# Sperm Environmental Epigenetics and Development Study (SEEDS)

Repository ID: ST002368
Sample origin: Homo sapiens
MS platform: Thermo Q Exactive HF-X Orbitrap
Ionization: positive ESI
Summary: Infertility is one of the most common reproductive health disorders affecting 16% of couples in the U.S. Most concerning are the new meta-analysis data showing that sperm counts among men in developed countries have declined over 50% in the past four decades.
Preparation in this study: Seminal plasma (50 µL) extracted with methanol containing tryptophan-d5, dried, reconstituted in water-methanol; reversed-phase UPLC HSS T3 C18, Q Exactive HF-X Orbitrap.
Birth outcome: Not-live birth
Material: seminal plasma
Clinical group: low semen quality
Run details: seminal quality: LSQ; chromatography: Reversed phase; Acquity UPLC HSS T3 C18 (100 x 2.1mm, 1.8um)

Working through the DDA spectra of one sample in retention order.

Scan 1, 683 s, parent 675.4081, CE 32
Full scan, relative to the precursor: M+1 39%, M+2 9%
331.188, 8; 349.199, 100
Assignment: The ion is C36H60NaO10+. (p = 0.94).
Annotated peaks: 331.188 C18H28NaO4+; 349.199 C18H30NaO5+

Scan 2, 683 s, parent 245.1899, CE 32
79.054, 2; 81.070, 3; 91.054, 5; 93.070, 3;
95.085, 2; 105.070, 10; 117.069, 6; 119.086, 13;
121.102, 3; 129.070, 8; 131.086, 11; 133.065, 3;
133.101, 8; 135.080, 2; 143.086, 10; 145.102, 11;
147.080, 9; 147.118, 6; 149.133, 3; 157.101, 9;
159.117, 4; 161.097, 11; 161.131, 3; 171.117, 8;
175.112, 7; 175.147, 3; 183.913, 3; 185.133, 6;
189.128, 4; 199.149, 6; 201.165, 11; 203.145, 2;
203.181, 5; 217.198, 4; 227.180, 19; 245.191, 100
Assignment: The ion is C17H25O+. (p = 1.00).
Annotated peaks: 79.054 C6H7+; 81.070 C6H9+; 91.054 C7H7+; 93.070 C7H9+; 95.085 C7H11+; 105.070 C8H9+; 117.069 C9H9+; 119.086 C9H11+; 121.102 C9H13+; 129.070 C10H9+; 131.086 C10H11+; 133.065 C9H9O+; 133.101 C10H13+; 135.080 C9H11O+; 143.086 C11H11+; 145.102 C11H13+; 147.080 C10H11O+ loss of C7H14; 147.118 C11H15+ loss of C6H10O; 149.133 C11H17+ loss of C6H8O; 157.101 C12H13+ loss of C5H12O; 159.117 C12H15+ loss of C5H10O; 161.097 C11H13O+ loss of C6H12; 171.117 C13H15+ loss of C4H10O; 175.112 C12H15O+ loss of C5H10; 175.147 C13H19+ loss of C4H6O; 185.133 C14H17+ loss of C3H8O; 189.128 C13H17O+ loss of C4H8; 199.149 C15H19+ loss of C2H6O; 203.181 C15H23+ loss of C2H2O; 227.180 C17H23+ loss of H2O; 245.191 precursor

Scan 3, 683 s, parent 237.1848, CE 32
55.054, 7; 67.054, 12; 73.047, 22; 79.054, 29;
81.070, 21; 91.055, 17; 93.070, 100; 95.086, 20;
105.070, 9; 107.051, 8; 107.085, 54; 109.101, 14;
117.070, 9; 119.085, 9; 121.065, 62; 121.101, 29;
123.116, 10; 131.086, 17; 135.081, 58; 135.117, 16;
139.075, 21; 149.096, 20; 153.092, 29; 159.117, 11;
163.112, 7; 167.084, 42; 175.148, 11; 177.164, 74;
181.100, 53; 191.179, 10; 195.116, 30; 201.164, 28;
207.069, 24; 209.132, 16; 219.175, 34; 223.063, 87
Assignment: The ion is C15H25O2+. (p = 1.00).
Annotated peaks: 55.054 C4H7+; 67.054 C5H7+; 79.054 C6H7+; 81.070 C6H9+; 91.055 C7H7+; 93.070 C7H9+; 95.086 C7H11+; 105.070 C8H9+; 107.085 C8H11+; 109.101 C8H13+; 117.070 C9H9+; 119.085 C9H11+; 121.065 C8H9O+; 121.101 C9H13+; 123.116 C9H15+; 135.081 C9H11O+; 135.117 C10H15+; 139.075 C8H11O2+ loss of C7H14; 149.096 C10H13O+ loss of C5H12O; 153.092 C9H13O2+ loss of C6H12; 159.117 C12H15+ loss of C3H10O2; 163.112 C11H15O+ loss of C4H10O; 175.148 C13H19+ loss of C2H6O2; 177.164 C13H21+ loss of C2H4O2; 191.179 C14H23+ loss of CH2O2; 201.164 C15H21+ loss of 2 H2O; 219.175 C15H23O+ loss of H2O

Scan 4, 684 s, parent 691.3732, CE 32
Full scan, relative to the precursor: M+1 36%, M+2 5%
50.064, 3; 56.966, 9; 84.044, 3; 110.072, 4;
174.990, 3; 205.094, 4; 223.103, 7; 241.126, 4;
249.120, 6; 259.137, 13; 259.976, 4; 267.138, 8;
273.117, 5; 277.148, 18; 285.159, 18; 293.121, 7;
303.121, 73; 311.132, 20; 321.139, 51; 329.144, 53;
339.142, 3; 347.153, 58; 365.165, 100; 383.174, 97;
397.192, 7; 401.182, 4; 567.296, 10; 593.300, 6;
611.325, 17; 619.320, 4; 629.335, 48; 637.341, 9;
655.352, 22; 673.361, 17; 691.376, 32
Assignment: C36H48FN8O5+ fits the precursor and fragments; [M+H]+ of C36H47FN8O5. Structure not assigned.
Annotated peaks: 223.103 C6H15N4O5+; 249.120 C8H17N4O5+; 259.137 C16H18FNO+•; 267.138 C18H19O2+; 277.148 C16H20FNO2+•; 303.121 C10H16FN6O4+; 311.132 C19H18FNO2+•; 321.139 C23H17N2+; 329.144 C11H19N7O5+•; 401.182 C20H25N4O5+; 629.335 C34H42FN8O3+ loss of C2H6O2; 637.341 C36H42FN8O2+ loss of 3 H2O; 655.352 C36H44FN8O3+ loss of 2 H2O; 673.361 C36H46FN8O4+ loss of H2O; 691.376 precursor

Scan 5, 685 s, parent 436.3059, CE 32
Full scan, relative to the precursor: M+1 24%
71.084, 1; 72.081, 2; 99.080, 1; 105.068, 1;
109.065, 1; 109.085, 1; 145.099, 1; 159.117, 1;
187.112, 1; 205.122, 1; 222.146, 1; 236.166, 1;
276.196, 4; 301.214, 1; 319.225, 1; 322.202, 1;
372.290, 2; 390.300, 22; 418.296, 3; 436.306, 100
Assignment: The ion is C25H42NO5+. (p = 0.99).
Annotated peaks: 72.081 C4H10N+; 99.080 C6H11O+; 159.117 C12H15+; 205.122 C13H17O2+; 276.196 C17H26NO2+; 322.202 C18H28NO4+; 372.290 C24H38NO2+ loss of CH2O2 + H2O; 390.300 C24H40NO3+ loss of CH2O2; 418.296 C25H40NO4+ loss of H2O; 436.306 precursor

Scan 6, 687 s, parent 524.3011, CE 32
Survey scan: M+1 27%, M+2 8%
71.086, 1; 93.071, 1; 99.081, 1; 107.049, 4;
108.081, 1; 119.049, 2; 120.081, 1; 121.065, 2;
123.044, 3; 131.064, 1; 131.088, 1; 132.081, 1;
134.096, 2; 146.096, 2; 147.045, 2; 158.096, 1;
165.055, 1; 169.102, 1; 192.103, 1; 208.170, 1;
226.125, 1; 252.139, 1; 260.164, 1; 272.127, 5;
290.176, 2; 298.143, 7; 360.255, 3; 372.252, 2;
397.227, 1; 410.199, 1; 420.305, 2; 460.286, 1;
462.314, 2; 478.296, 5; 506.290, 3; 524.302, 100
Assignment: Precursor ion composition C31H42NO6+; no structure assigned.
Annotated peaks: 71.086 C5H11+; 93.071 C7H9+; 99.081 C6H11O+; 107.049 C7H7O+; 108.081 C7H10N+; 119.049 C8H7O+; 120.081 C8H10N+; 121.065 C8H9O+; 123.044 C7H7O2+; 132.081 C9H10N+; 134.096 C9H12N+; 146.096 C10H12N+; 147.045 C9H7O2+; 158.096 C11H12N+; 165.055 C9H9O3+; 169.102 C13H13+; 192.103 C11H14NO2+; 208.170 C13H22NO+; 252.139 C17H18NO+; 260.164 C16H22NO2+; 272.127 C13H20O6+•; 290.176 C17H24NO3+; 298.143 C18H20NO3+; 360.255 C22H34NO3+; 460.286 C30H38NO3+ loss of CH2O2 + H2O; 478.296 C30H40NO4+ loss of CH2O2; 506.290 C31H40NO5+ loss of H2O; 524.302 precursor

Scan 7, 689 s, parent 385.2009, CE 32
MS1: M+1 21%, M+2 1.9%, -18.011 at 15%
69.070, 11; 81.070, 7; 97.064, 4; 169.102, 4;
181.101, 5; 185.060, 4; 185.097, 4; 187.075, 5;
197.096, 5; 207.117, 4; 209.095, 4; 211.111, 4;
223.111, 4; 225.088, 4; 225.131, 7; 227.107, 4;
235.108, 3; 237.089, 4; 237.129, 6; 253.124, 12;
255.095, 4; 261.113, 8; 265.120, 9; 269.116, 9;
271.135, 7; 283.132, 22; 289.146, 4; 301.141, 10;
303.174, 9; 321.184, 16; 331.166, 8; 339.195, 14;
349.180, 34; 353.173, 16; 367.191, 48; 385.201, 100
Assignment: The ion is C23H29O5+. (p = 0.96).
Annotated peaks: 69.070 C5H9+; 81.070 C6H9+; 97.064 C6H9O+; 169.102 C13H13+; 181.101 C14H13+; 185.060 C12H9O2+; 185.097 C13H13O+; 187.075 C12H11O2+; 197.096 C14H13O+; 207.117 C16H15+; 211.111 C15H15O+; 223.111 C16H15O+; 227.107 C15H15O2+; 237.129 C17H17O+; 261.113 C15H17O4+; 303.174 C22H23O+ loss of CH6O4; 321.184 C22H25O2+ loss of CH2O2 + H2O; 339.195 C22H27O3+ loss of CH2O2; 349.180 C23H25O3+ loss of 2 H2O; 367.191 C23H27O4+ loss of H2O; 385.201 precursor

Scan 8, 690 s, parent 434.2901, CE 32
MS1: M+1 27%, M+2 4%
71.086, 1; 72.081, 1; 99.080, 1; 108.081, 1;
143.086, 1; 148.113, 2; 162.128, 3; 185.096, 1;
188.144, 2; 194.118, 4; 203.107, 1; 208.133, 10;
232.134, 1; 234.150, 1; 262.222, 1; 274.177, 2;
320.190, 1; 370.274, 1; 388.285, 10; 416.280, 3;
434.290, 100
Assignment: The ion is C25H40NO5+. (p = 0.98).
Annotated peaks: 71.086 C5H11+; 72.081 C4H10N+; 99.080 C6H11O+; 108.081 C7H10N+; 143.086 C11H11+; 148.113 C10H14N+; 162.128 C11H16N+; 185.096 C13H13O+; 188.144 C13H18N+; 194.118 C11H16NO2+; 203.107 C13H15O2+; 208.133 C12H18NO2+; 232.134 C14H18NO2+; 370.274 C24H36NO2+ loss of CH2O2 + H2O; 388.285 C24H38NO3+ loss of CH2O2; 416.280 C25H38NO4+ loss of H2O; 434.290 precursor
